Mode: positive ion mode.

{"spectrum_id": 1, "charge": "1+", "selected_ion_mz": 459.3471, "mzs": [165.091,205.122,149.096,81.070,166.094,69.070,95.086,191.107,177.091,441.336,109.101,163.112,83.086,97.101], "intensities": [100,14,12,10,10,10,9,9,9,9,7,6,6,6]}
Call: The ion is C29H47O4+. Confidence 0.97. Retention time: 337 s.
Annotated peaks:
- m/z 69.070 C5H9+
- m/z 81.070 C6H9+
- m/z 83.086 C6H11+
- m/z 95.086 C7H11+
- m/z 97.101 C7H13+
- m/z 109.101 C8H13+
- m/z 149.096 C10H13O+
- m/z 163.112 C11H15O+
- m/z 165.091 C10H13O2+
- m/z 177.091 C11H13O2+
- m/z 191.107 C12H15O2+
- m/z 205.122 C13H17O2+
- m/z 441.336 C29H45O3+ loss of H2O

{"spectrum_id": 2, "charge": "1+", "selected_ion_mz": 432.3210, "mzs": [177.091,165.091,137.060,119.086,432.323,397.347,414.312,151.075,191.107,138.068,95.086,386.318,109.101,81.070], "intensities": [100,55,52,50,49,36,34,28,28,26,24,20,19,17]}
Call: Level 4: C25H41N3O3 | [M+H]+. Retention time: 339 s.
Annotated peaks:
- m/z 81.070 C6H9+
- m/z 95.086 C7H11+
- m/z 109.101 C8H13+
- m/z 119.086 C9H11+
- m/z 137.060 C8H9O2+
- m/z 138.068 C8H10O2+•
- m/z 151.075 C9H11O2+
- m/z 165.091 C10H13O2+
- m/z 177.091 C11H13O2+
- m/z 191.107 C12H15O2+
- m/z 386.318 C24H40N3O+ loss of CH2O2
- m/z 414.312 C25H40N3O2+ loss of H2O
- m/z 432.323 C25H42N3O3+ precursor

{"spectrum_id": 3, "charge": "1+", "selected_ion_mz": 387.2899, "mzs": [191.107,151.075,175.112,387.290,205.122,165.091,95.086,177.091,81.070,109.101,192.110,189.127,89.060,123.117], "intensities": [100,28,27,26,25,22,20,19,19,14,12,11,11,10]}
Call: The ion is C25H39O3+. Confidence 0.94. Retention time: 330 s.
Annotated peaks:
- m/z 81.070 C6H9+
- m/z 95.086 C7H11+
- m/z 109.101 C8H13+
- m/z 123.117 C9H15+
- m/z 151.075 C9H11O2+
- m/z 165.091 C10H13O2+
- m/z 175.112 C12H15O+
- m/z 177.091 C11H13O2+
- m/z 189.127 C13H17O+
- m/z 191.107 C12H15O2+
- m/z 205.122 C13H17O2+
- m/z 387.290 C25H39O3+ precursor

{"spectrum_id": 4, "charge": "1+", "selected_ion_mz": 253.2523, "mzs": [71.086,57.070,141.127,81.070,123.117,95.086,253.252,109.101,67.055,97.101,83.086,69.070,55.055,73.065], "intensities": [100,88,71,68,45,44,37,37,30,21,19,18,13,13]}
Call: The ion is C17H33O+. Likely class: Fatty Acyls. Confidence 1.00. Retention time: 328 s.
Annotated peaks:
- m/z 55.055 C4H7+
- m/z 57.070 C4H9+
- m/z 67.055 C5H7+
- m/z 69.070 C5H9+
- m/z 71.086 C5H11+
- m/z 73.065 C4H9O+
- m/z 81.070 C6H9+
- m/z 83.086 C6H11+
- m/z 95.086 C7H11+
- m/z 97.101 C7H13+
- m/z 109.101 C8H13+
- m/z 123.117 C9H15+
- m/z 141.127 C9H17O+
- m/z 253.252 C17H33O+ precursor

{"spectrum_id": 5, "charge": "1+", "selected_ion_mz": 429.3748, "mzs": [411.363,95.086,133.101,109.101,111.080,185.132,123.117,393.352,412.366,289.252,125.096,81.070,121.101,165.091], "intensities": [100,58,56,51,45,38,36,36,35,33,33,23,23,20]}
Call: Ion C29H49O2+, likely [M+H]+ of C29H48O2; structure open. Likely class: Steroids and steroid derivatives. Confidence 0.91. Retention time: 340 s.
Annotated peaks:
- m/z 81.070 C6H9+
- m/z 95.086 C7H11+
- m/z 109.101 C8H13+
- m/z 111.080 C7H11O+
- m/z 123.117 C9H15+
- m/z 125.096 C8H13O+
- m/z 133.101 C10H13+
- m/z 165.091 C10H13O2+
- m/z 185.132 C14H17+
- m/z 289.252 C20H33O+
- m/z 393.352 C29H45+ loss of 2 H2O
- m/z 411.363 C29H47O+ loss of H2O

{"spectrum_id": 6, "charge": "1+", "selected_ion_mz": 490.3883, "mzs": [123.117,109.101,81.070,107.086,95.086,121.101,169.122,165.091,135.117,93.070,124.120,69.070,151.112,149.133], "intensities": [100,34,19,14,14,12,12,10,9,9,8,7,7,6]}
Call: Ion C30H52NO4+, likely [M+NH4]+ of C30H48O4; structure open. Likely class: Prenol lipids. Confidence 0.81. Retention time: 337 s.
Annotated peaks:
- m/z 69.070 C5H9+
- m/z 81.070 C6H9+
- m/z 93.070 C7H9+
- m/z 95.086 C7H11+
- m/z 107.086 C8H11+
- m/z 109.101 C8H13+
- m/z 123.117 C9H15+
- m/z 135.117 C10H15+
- m/z 149.133 C11H17+
- m/z 151.112 C10H15O+
- m/z 165.091 C10H13O2+
- m/z 169.122 C10H17O2+

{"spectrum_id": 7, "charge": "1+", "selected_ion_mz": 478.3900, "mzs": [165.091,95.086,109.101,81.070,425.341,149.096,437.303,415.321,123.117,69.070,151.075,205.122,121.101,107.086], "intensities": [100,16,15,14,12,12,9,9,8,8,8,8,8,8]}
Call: Ion C29H52NO4+, likely [M+NH4]+ of C29H48O4; structure open. Likely class: Prenol lipids. Confidence 0.98. Retention time: 330 s.
Annotated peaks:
- m/z 69.070 C5H9+
- m/z 81.070 C6H9+
- m/z 95.086 C7H11+
- m/z 107.086 C8H11+
- m/z 109.101 C8H13+
- m/z 123.117 C9H15+
- m/z 149.096 C10H13O+
- m/z 151.075 C9H11O2+
- m/z 165.091 C10H13O2+
- m/z 205.122 C13H17O2+
- m/z 415.321 C27H43O3+ loss of C2H9NO
- m/z 425.341 C29H45O2+ loss of 2 H2O + NH3
Chance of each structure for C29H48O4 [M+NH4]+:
- 13'-carboxy-alpha-tocopherol, Cc1c(C)c2c(c(C)c1O)CCC(C)(CCCC(C)CCCC(C)CCCC(C)C(=O)O)O2 0.48
- not listed 0.52

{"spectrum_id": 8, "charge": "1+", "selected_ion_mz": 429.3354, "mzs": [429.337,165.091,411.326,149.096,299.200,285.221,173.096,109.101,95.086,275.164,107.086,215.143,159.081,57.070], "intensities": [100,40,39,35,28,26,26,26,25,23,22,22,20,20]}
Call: The ion is C28H45O3+. Confidence 1.00. Retention time: 327 s.
Annotated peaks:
- m/z 57.070 C4H9+
- m/z 95.086 C7H11+
- m/z 107.086 C8H11+
- m/z 109.101 C8H13+
- m/z 149.096 C10H13O+
- m/z 159.081 C11H11O+
- m/z 165.091 C10H13O2+
- m/z 173.096 C12H13O+
- m/z 215.143 C15H19O+
- m/z 275.164 C17H23O3+
- m/z 285.221 C20H29O+
- m/z 299.200 C20H27O2+
- m/z 411.326 C28H43O2+ loss of H2O
- m/z 429.337 C28H45O3+ precursor

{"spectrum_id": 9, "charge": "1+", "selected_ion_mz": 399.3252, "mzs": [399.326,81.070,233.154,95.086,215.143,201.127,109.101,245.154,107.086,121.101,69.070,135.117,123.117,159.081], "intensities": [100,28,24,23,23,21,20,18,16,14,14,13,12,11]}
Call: Ion C27H43O2+, likely [M+H]+ of C27H42O2; structure open. Likely class: Steroids and steroid derivatives. Confidence 0.78. Retention time: 335 s.
Annotated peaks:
- m/z 69.070 C5H9+
- m/z 81.070 C6H9+
- m/z 95.086 C7H11+
- m/z 107.086 C8H11+
- m/z 109.101 C8H13+
- m/z 123.117 C9H15+
- m/z 135.117 C10H15+
- m/z 159.081 C11H11O+
- m/z 201.127 C14H17O+
- m/z 215.143 C15H19O+
- m/z 233.154 C15H21O2+
- m/z 245.154 C16H21O2+
- m/z 399.326 C27H43O2+ precursor

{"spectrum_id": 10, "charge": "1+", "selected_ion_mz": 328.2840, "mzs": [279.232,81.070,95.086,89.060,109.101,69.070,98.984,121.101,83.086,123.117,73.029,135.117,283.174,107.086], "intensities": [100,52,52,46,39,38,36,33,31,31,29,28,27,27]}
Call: The ion is C19H38NO3+. Confidence 1.00. Retention time: 338 s.
Annotated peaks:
- m/z 69.070 C5H9+
- m/z 73.029 C3H5O2+
- m/z 81.070 C6H9+
- m/z 83.086 C6H11+
- m/z 95.086 C7H11+
- m/z 107.086 C8H11+
- m/z 109.101 C8H13+
- m/z 123.117 C9H15+
- m/z 135.117 C10H15+
- m/z 279.232 C18H31O2+ loss of CH7NO

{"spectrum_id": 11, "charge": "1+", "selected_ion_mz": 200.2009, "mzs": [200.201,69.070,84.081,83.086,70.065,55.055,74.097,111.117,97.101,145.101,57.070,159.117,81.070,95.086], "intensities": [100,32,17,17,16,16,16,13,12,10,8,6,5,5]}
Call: The ion is C12H26NO+. Confidence 1.00. Retention time: 328 s.
Annotated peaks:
- m/z 55.055 C4H7+
- m/z 57.070 C4H9+
- m/z 69.070 C5H9+
- m/z 70.065 C4H8N+
- m/z 74.097 C4H12N+
- m/z 81.070 C6H9+
- m/z 83.086 C6H11+
- m/z 84.081 C5H10N+
- m/z 95.086 C7H11+
- m/z 97.101 C7H13+
- m/z 111.117 C8H15+ loss of C4H11NO
- m/z 200.201 C12H26NO+ precursor

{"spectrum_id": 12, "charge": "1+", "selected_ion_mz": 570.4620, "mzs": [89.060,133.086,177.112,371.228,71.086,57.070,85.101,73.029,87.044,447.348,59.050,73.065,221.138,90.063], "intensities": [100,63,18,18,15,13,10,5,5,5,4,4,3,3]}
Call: Ion C29H64NO9+, likely [M+NH4]+ of C29H60O9; structure open. Likely class: Organooxygen compounds. Confidence 0.94. Retention time: 333 s.
Annotated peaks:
- m/z 57.070 C4H9+
- m/z 59.050 C3H7O+
- m/z 71.086 C5H11+
- m/z 73.029 C3H5O2+
- m/z 85.101 C6H13+
- m/z 87.044 C4H7O2+
- m/z 89.060 C4H9O2+
- m/z 133.086 C6H13O3+
- m/z 177.112 C8H17O4+
- m/z 371.228 C16H35O9+
Chance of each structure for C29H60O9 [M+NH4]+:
- CCCCCCCCCCCC(C)OCCOCCOCCOCCOCCOCCOCCOCCO 0.26
- CCCCCCCCCCCCCOCCOCCOCCOCCOCCOCCOCCOCCO 0.14
- CCCCCCCCCCC(CC)OCCOCCOCCOCCOCCOCCOCCOCCO (in silico) 0.04
- CCCCCCC(CCCCCC)OCCOCCOCCOCCOCCOCCOCCOCCO (in silico) 0.03
- not listed 0.53

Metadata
Source: Rattus norvegicus
Instrument: Q Exactive
Preparation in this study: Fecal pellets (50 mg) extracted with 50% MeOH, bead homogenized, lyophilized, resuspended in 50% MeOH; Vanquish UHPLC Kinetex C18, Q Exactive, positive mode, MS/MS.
Material: feces
Project: ONR RatStudy
Accession: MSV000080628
